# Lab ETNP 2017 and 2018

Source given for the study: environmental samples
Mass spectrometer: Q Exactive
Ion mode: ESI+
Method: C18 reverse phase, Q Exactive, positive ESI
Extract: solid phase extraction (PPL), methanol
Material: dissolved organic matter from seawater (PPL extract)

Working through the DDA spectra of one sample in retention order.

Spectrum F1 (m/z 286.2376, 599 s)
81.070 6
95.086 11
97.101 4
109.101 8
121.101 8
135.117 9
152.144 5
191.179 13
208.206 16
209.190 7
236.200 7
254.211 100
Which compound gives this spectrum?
Likely formula C16H31NO3 ([M+H]+, ion C16H32NO3+).
Fragment ions: 254.211 C15H28NO2+ loss of CH4O; 236.200 C15H26NO+ loss of CH6O2; 209.190 C14H25O+ loss of C2H7NO2; 208.206 C14H26N+ loss of C2H6O3; 191.179 C14H23+ loss of C2H9NO3; 152.144 C10H18N+; 135.117 C10H15+; 121.101 C9H13+; 109.101 C8H13+; 97.101 C7H13+; 95.086 C7H11+; 81.070 C6H9+

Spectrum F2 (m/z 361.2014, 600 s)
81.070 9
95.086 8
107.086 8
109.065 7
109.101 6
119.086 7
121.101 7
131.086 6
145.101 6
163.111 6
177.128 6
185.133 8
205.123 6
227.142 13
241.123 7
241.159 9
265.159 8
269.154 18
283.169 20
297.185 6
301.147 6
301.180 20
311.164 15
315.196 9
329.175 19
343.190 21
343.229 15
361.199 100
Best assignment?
Composition C21H29O5+; not identified further.
Fragment ions: 361.199 C21H29O5+ precursor; 343.190 C21H27O4+ loss of H2O; 329.175 C20H25O4+ loss of CH4O; 315.196 C20H27O3+ loss of CH2O2; 311.164 C20H23O3+ loss of CH6O2; 301.180 C19H25O3+ loss of C2H4O2; 297.185 C20H25O2+ loss of CH2O2 + H2O; 283.169 C19H23O2+ loss of C2H6O3; 269.154 C18H21O2+ loss of C3H8O3; 265.159 C19H21O+ loss of C2H8O4; 241.159 C17H21O+; 241.123 C16H17O2+; 205.123 C13H17O2+; 185.133 C14H17+; 177.128 C12H17O+; 163.111 C11H15O+; 145.101 C11H13+; 131.086 C10H11+; 121.101 C9H13+; 119.086 C9H11+; 109.101 C8H13+; 109.065 C7H9O+; 107.086 C8H11+; 95.086 C7H11+; 81.070 C6H9+

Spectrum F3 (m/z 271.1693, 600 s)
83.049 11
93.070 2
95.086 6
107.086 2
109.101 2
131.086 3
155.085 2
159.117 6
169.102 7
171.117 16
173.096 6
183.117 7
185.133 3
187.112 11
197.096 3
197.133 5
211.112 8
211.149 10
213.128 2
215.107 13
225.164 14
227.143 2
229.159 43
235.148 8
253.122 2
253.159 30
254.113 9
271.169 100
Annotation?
Composition C18H23O2+; not identified further.
Fragment ions: 271.169 C18H23O2+ precursor; 253.159 C18H21O+ loss of H2O; 235.148 C18H19+ loss of 2 H2O; 229.159 C16H21O+ loss of C2H2O; 227.143 C16H19O+ loss of C2H4O; 225.164 C17H21+ loss of CH2O2; 215.107 C14H15O2+ loss of C4H8; 211.149 C16H19+ loss of C2H4O2; 211.112 C15H15O+ loss of C3H8O; 197.133 C15H17+ loss of C3H6O2; 197.096 C14H13O+ loss of C4H10O; 187.112 C13H15O+ loss of C5H8O; 185.133 C14H17+ loss of C4H6O2; 183.117 C14H15+ loss of C4H8O2; 173.096 C12H13O+ loss of C6H10O; 171.117 C13H15+; 169.102 C13H13+; 159.117 C12H15+; 155.085 C12H11+; 131.086 C10H11+; 109.101 C8H13+; 107.086 C8H11+; 95.086 C7H11+; 93.070 C7H9+; 83.049 C5H7O+

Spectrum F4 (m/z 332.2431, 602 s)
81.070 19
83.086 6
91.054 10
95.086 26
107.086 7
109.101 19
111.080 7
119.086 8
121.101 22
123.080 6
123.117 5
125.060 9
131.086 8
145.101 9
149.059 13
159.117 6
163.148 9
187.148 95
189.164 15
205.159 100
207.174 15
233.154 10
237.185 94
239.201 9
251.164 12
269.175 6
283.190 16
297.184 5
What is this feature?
Composition C17H34NO5+; not identified further.
Fragment ions: 283.190 C16H27O4+ loss of CH7NO; 269.175 C15H25O4+ loss of C2H9NO; 251.164 C15H23O3+ loss of C2H11NO2; 239.201 C15H27O2+ loss of C2H7NO3; 237.185 C15H25O2+ loss of C2H9NO3; 233.154 C15H21O2+ loss of C2H13NO3; 207.174 C14H23O+; 205.159 C14H21O+; 189.164 C14H21+; 187.148 C14H19+; 163.148 C12H19+; 159.117 C12H15+; 149.059 C9H9O2+; 145.101 C11H13+; 131.086 C10H11+; 125.060 C7H9O2+; 123.117 C9H15+; 123.080 C8H11O+; 121.101 C9H13+; 119.086 C9H11+; 111.080 C7H11O+; 109.101 C8H13+; 107.086 C8H11+; 95.086 C7H11+; 91.054 C7H7+; 83.086 C6H11+; 81.070 C6H9+

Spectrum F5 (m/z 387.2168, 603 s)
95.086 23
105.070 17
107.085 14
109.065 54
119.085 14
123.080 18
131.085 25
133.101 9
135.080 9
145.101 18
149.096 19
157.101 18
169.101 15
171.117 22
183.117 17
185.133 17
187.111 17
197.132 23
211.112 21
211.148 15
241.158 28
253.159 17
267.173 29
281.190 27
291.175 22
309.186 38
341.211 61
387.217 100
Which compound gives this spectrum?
Composition C23H31O5+; not identified further.
Fragment ions: 387.217 C23H31O5+ precursor; 341.211 C22H29O3+ loss of CH2O2; 309.186 C21H25O2+ loss of C2H6O3; 291.175 C21H23O+ loss of C2H8O4; 281.190 C20H25O+; 253.159 C18H21O+; 241.158 C17H21O+; 211.148 C16H19+; 211.112 C15H15O+; 197.132 C15H17+; 187.111 C13H15O+; 185.133 C14H17+; 183.117 C14H15+; 171.117 C13H15+; 169.101 C13H13+; 157.101 C12H13+; 149.096 C10H13O+; 145.101 C11H13+; 135.080 C9H11O+; 133.101 C10H13+; 131.085 C10H11+; 123.080 C8H11O+; 119.085 C9H11+; 109.065 C7H9O+; 107.085 C8H11+; 105.070 C8H9+; 95.086 C7H11+

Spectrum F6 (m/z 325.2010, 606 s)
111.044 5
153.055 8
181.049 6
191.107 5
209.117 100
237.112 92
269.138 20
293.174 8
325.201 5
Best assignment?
Tentative composition C18H29O5+.
Fragment ions: 325.201 C18H29O5+ precursor; 293.174 C17H25O4+ loss of CH4O; 269.138 C14H21O5+ loss of C4H8; 237.112 C13H17O4+ loss of C5H12O; 209.117 C12H17O3+; 191.107 C12H15O2+; 181.049 C9H9O4+; 153.055 C8H9O3+; 111.044 C6H7O2+

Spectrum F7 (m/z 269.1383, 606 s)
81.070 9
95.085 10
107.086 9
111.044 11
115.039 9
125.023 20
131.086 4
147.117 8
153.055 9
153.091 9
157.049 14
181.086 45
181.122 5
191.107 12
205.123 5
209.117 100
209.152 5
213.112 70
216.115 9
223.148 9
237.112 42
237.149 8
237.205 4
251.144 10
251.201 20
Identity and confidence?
Likely formula C14H20O5 ([M+H]+, ion C14H21O5+).
Fragment ions: 237.112 C13H17O4+ loss of CH4O; 213.112 C11H17O4+ loss of C3H4O; 209.117 C12H17O3+ loss of C2H4O2; 205.123 C13H17O2+ loss of CH2O2 + H2O; 191.107 C12H15O2+ loss of C2H6O3; 181.122 C11H17O2+ loss of C3H4O3; 181.086 C10H13O3+ loss of C4H8O2; 157.049 C7H9O4+; 153.091 C9H13O2+; 153.055 C8H9O3+; 147.117 C11H15+; 131.086 C10H11+; 125.023 C6H5O3+; 115.039 C5H7O3+; 111.044 C6H7O2+; 107.086 C8H11+; 95.085 C7H11+; 81.070 C6H9+

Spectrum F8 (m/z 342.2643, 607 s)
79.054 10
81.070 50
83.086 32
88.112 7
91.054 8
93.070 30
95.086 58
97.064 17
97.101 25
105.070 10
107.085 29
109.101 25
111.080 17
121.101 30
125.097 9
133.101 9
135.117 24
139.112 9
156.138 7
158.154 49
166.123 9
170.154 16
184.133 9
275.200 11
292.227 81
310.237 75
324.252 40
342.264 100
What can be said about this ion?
Composition C19H36NO4+; not identified further.
Fragment ions: 342.264 C19H36NO4+ precursor; 324.252 C19H34NO3+ loss of H2O; 310.237 C18H32NO3+ loss of CH4O; 292.227 C18H30NO2+ loss of CH6O2; 275.200 C18H27O2+ loss of CH9NO2; 184.133 C10H18NO2+; 170.154 C10H20NO+; 166.123 C10H16NO+; 158.154 C9H20NO+; 156.138 C9H18NO+; 139.112 C9H15O+; 135.117 C10H15+; 133.101 C10H13+; 125.097 C8H13O+; 121.101 C9H13+; 111.080 C7H11O+; 109.101 C8H13+; 107.085 C8H11+; 105.070 C8H9+; 97.101 C7H13+; 97.064 C6H9O+; 95.086 C7H11+; 93.070 C7H9+; 91.054 C7H7+; 88.112 C5H14N+; 83.086 C6H11+; 81.070 C6H9+; 79.054 C6H7+

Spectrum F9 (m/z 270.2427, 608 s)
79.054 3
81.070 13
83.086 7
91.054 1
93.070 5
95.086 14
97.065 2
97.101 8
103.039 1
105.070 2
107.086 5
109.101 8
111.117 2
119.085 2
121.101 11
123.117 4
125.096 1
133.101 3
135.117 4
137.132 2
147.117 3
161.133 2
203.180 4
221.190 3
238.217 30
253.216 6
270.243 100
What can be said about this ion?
Likely formula C16H31NO2 ([M+H]+, ion C16H32NO2+).
Fragment ions: 270.243 C16H32NO2+ precursor; 253.216 C16H29O2+ loss of NH3; 238.217 C15H28NO+ loss of CH4O; 221.190 C15H25O+ loss of CH7NO; 203.180 C15H23+ loss of CH9NO2; 147.117 C11H15+; 137.132 C10H17+; 135.117 C10H15+; 133.101 C10H13+; 125.096 C8H13O+; 123.117 C9H15+; 121.101 C9H13+; 119.085 C9H11+; 111.117 C8H15+; 109.101 C8H13+; 107.086 C8H11+; 105.070 C8H9+; 97.101 C7H13+; 97.065 C6H9O+; 95.086 C7H11+; 93.070 C7H9+; 91.054 C7H7+; 83.086 C6H11+; 81.070 C6H9+; 79.054 C6H7+
Chance of each structure for C16H31NO2 [M+H]+: COC(=O)CCCCCCCC=CCCCCCN (in silico): 11%; other: 89%

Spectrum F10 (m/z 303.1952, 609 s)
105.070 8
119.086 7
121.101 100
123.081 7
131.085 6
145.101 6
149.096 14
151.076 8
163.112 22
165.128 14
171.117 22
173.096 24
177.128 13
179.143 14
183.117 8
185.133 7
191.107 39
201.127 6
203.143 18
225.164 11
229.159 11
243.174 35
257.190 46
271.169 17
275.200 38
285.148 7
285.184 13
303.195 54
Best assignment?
Composition C19H27O3+; not identified further.
Fragment ions: 303.195 C19H27O3+ precursor; 285.184 C19H25O2+ loss of H2O; 275.200 C18H27O2+ loss of CO; 271.169 C18H23O2+ loss of CH4O; 257.190 C18H25O+ loss of CH2O2; 243.174 C17H23O+ loss of C2H4O2; 229.159 C16H21O+ loss of C3H6O2; 225.164 C17H21+ loss of C2H6O3; 203.143 C14H19O+; 201.127 C14H17O+; 191.107 C12H15O2+; 185.133 C14H17+; 183.117 C14H15+; 179.143 C12H19O+; 177.128 C12H17O+; 173.096 C12H13O+; 171.117 C13H15+; 165.128 C11H17O+; 163.112 C11H15O+; 151.076 C9H11O2+; 149.096 C10H13O+; 145.101 C11H13+; 131.085 C10H11+; 123.081 C8H11O+; 121.101 C9H13+; 119.086 C9H11+; 105.070 C8H9+

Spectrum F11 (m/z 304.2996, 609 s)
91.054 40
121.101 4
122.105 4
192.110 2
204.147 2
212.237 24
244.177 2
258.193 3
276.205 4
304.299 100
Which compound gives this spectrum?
[M]+ of C21H38N: Benzododecinium, CCCCCCCCCCCC[N+](C)(C)Cc1ccccc1, or an isomer much like it. Likely class: Benzene and substituted derivatives.
Fragment ions: 304.299 C21H38N+ precursor; 212.237 C14H30N+ loss of C7H8; 121.101 C9H13+; 91.054 C7H7+
Chance of each structure for C21H38N [M]+: Benzododecinium, CCCCCCCCCCCC[N+](C)(C)Cc1ccccc1: 93%; other: 7%

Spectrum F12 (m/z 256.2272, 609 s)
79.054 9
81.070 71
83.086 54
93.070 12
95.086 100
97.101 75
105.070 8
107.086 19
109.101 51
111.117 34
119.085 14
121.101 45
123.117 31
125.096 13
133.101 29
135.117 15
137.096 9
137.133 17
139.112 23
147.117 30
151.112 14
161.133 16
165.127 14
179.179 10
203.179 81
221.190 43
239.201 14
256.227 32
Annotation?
Composition C15H30NO2+; not identified further.
Fragment ions: 256.227 C15H30NO2+ precursor; 239.201 C15H27O2+ loss of NH3; 221.190 C15H25O+ loss of H2O + NH3; 203.179 C15H23+ loss of 2 H2O + NH3; 179.179 C13H23+ loss of C2H7NO2; 161.133 C12H17+ loss of C3H13NO2; 139.112 C9H15O+; 137.133 C10H17+; 137.096 C9H13O+; 135.117 C10H15+; 133.101 C10H13+; 125.096 C8H13O+; 123.117 C9H15+; 121.101 C9H13+; 119.085 C9H11+; 111.117 C8H15+; 109.101 C8H13+; 107.086 C8H11+; 105.070 C8H9+; 97.101 C7H13+; 95.086 C7H11+; 93.070 C7H9+; 83.086 C6H11+; 81.070 C6H9+; 79.054 C6H7+

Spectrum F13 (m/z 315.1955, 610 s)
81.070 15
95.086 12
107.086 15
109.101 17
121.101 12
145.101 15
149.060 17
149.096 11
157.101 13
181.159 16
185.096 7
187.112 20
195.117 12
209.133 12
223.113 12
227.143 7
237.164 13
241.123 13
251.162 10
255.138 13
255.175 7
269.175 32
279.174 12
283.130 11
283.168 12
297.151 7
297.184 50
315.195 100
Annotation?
Composition C20H27O3+; not identified further.
Fragment ions: 315.195 C20H27O3+ precursor; 297.184 C20H25O2+ loss of H2O; 283.168 C19H23O2+ loss of CH4O; 279.174 C20H23O+ loss of 2 H2O; 255.175 C18H23O+ loss of C2H4O2; 255.138 C17H19O2+ loss of C3H8O; 241.123 C16H17O2+ loss of C4H10O; 237.164 C18H21+ loss of C2H6O3; 227.143 C16H19O+ loss of C4H8O2; 209.133 C16H17+; 195.117 C15H15+; 187.112 C13H15O+; 185.096 C13H13O+; 181.159 C12H21O+; 157.101 C12H13+; 149.096 C10H13O+; 149.060 C9H9O2+; 145.101 C11H13+; 121.101 C9H13+; 109.101 C8H13+; 107.086 C8H11+; 95.086 C7H11+; 81.070 C6H9+

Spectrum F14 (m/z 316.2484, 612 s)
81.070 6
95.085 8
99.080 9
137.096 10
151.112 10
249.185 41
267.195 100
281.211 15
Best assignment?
Composition C17H34NO4+; not identified further.
Fragment ions: 281.211 C17H29O3+ loss of H2O + NH3; 267.195 C16H27O3+ loss of CH7NO; 249.185 C16H25O2+ loss of CH9NO2; 151.112 C10H15O+; 137.096 C9H13O+; 99.080 C6H11O+; 95.085 C7H11+; 81.070 C6H9+

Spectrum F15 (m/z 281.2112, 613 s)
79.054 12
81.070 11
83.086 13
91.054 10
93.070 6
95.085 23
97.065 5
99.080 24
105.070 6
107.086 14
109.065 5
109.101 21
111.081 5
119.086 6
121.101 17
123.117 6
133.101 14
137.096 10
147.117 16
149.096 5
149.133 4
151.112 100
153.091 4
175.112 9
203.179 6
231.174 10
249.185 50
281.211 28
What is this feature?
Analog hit: Methyl jasmonate | CCC=CCC1C(=O)CCC1CC(=O)OC | [M+H]+ | delta +56.0626 | +C4H8. So [M+H]+ of C17H28O3. Treat the relationship as a lead only.
Fragment ions: 281.211 C17H29O3+ precursor; 249.185 C16H25O2+ loss of CH4O; 231.174 C16H23O+ loss of CH6O2; 203.179 C15H23+ loss of C2H6O3; 151.112 C10H15O+; 149.133 C11H17+; 149.096 C10H13O+; 147.117 C11H15+; 133.101 C10H13+; 123.117 C9H15+; 121.101 C9H13+; 119.086 C9H11+; 111.081 C7H11O+; 109.101 C8H13+; 109.065 C7H9O+; 107.086 C8H11+; 105.070 C8H9+; 97.065 C6H9O+; 95.085 C7H11+; 93.070 C7H9+; 91.054 C7H7+; 83.086 C6H11+; 81.070 C6H9+; 79.054 C6H7+

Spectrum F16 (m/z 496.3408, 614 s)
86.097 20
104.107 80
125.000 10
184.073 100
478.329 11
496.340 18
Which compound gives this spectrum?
lysophosphatidylcholine; LPC 16:0; C24H50NO7P; [M+H]+.
Fragment ions: 496.340 C24H51NO7P+ precursor; 478.329 C24H49NO6P+ loss of H2O; 184.073 C5H15NO4P+; 125.000 C2H6O4P+; 104.107 C5H14NO+; 86.097 C5H12N+

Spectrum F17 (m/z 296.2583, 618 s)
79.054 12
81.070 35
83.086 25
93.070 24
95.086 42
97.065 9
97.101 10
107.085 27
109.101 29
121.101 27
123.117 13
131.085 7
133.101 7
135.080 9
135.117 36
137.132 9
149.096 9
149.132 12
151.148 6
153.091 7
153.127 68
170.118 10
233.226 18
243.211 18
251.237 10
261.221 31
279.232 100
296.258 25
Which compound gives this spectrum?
Composition C18H34NO2+; not identified further.
Fragment ions: 296.258 C18H34NO2+ precursor; 279.232 C18H31O2+ loss of NH3; 261.221 C18H29O+ loss of H2O + NH3; 251.237 C17H31O+ loss of CH3NO; 243.211 C18H27+ loss of 2 H2O + NH3; 233.226 C17H29+ loss of CH5NO2; 170.118 C9H16NO2+; 153.127 C10H17O+; 153.091 C9H13O2+; 151.148 C11H19+; 149.132 C11H17+; 149.096 C10H13O+; 137.132 C10H17+; 135.117 C10H15+; 135.080 C9H11O+; 133.101 C10H13+; 131.085 C10H11+; 123.117 C9H15+; 121.101 C9H13+; 109.101 C8H13+; 107.085 C8H11+; 97.101 C7H13+; 97.065 C6H9O+; 95.086 C7H11+; 93.070 C7H9+; 83.086 C6H11+; 81.070 C6H9+; 79.054 C6H7+

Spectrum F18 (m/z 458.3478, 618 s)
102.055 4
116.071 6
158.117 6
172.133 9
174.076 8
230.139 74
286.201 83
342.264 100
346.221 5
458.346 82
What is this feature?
Level 4: C25H48NO6+.
Fragment ions: 458.346 C25H48NO6+ precursor; 342.264 C19H36NO4+; 286.201 C15H28NO4+; 230.139 C11H20NO4+; 174.076 C7H12NO4+; 172.133 C9H18NO2+; 158.117 C8H16NO2+; 116.071 C5H10NO2+; 102.055 C4H8NO2+

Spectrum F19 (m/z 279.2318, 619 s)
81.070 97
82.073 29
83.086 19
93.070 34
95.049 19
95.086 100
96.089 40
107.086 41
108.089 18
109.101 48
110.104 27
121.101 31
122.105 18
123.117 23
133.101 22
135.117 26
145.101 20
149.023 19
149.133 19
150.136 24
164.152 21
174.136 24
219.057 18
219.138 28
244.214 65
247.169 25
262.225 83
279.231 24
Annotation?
Composition C18H31O2+; not identified further.
Fragment ions: 279.231 C18H31O2+ precursor; 149.133 C11H17+; 145.101 C11H13+; 135.117 C10H15+; 133.101 C10H13+; 123.117 C9H15+; 121.101 C9H13+; 109.101 C8H13+; 107.086 C8H11+; 95.086 C7H11+; 95.049 C6H7O+; 93.070 C7H9+; 83.086 C6H11+; 81.070 C6H9+

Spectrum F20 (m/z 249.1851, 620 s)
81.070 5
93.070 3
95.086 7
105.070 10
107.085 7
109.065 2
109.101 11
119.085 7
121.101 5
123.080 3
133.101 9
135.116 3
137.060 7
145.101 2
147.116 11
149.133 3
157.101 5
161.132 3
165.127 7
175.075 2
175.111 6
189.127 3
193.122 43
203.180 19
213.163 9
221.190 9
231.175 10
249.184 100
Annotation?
Likely formula C16H24O2 ([M+H]+, ion C16H25O2+).
Fragment ions: 249.184 C16H25O2+ precursor; 231.175 C16H23O+ loss of H2O; 221.190 C15H25O+ loss of CO; 213.163 C16H21+ loss of 2 H2O; 203.180 C15H23+ loss of CH2O2; 193.122 C12H17O2+ loss of C4H8; 189.127 C13H17O+ loss of C3H8O; 175.111 C12H15O+ loss of C4H10O; 165.127 C11H17O+ loss of C5H8O; 161.132 C12H17+ loss of C4H8O2; 149.133 C11H17+; 147.116 C11H15+; 145.101 C11H13+; 137.060 C8H9O2+; 135.116 C10H15+; 133.101 C10H13+; 123.080 C8H11O+; 121.101 C9H13+; 119.085 C9H11+; 109.101 C8H13+; 109.065 C7H9O+; 107.085 C8H11+; 105.070 C8H9+; 95.086 C7H11+; 93.070 C7H9+; 81.070 C6H9+

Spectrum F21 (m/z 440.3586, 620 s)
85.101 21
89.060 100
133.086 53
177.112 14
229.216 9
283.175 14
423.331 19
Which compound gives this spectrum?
Likely formula C22H46O7 ([M+NH4]+, ion C22H50NO7+). Likely class: Organooxygen compounds.
Fragment ions: 423.331 C22H47O7+ loss of NH3; 283.175 C12H27O7+; 229.216 C14H29O2+; 177.112 C8H17O4+; 133.086 C6H13O3+; 89.060 C4H9O2+; 85.101 C6H13+
Chance of each structure for C22H46O7 [M+NH4]+: CCCCCCCCCCOCCOCCOCCOCCOCCOCCO: 45%; CC(C)CCCCCCCOCCOCCOCCOCCOCCOCCO: 6%; other: 49%

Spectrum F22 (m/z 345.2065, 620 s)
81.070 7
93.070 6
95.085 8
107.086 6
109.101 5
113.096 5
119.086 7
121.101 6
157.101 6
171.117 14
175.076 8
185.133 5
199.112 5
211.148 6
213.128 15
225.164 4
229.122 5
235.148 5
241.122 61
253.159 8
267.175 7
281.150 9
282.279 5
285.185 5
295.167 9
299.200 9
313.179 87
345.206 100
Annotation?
Composition C21H29O4+; not identified further.
Fragment ions: 345.206 C21H29O4+ precursor; 313.179 C20H25O3+ loss of CH4O; 299.200 C20H27O2+ loss of CH2O2; 285.185 C19H25O2+ loss of C2H4O2; 267.175 C19H23O+ loss of C2H6O3; 253.159 C18H21O+ loss of C3H8O3; 241.122 C16H17O2+; 235.148 C18H19+; 229.122 C15H17O2+; 225.164 C17H21+; 213.128 C15H17O+; 211.148 C16H19+; 199.112 C14H15O+; 185.133 C14H17+; 175.076 C11H11O2+; 171.117 C13H15+; 157.101 C12H13+; 121.101 C9H13+; 119.086 C9H11+; 113.096 C7H13O+; 109.101 C8H13+; 107.086 C8H11+; 95.085 C7H11+; 93.070 C7H9+; 81.070 C6H9+
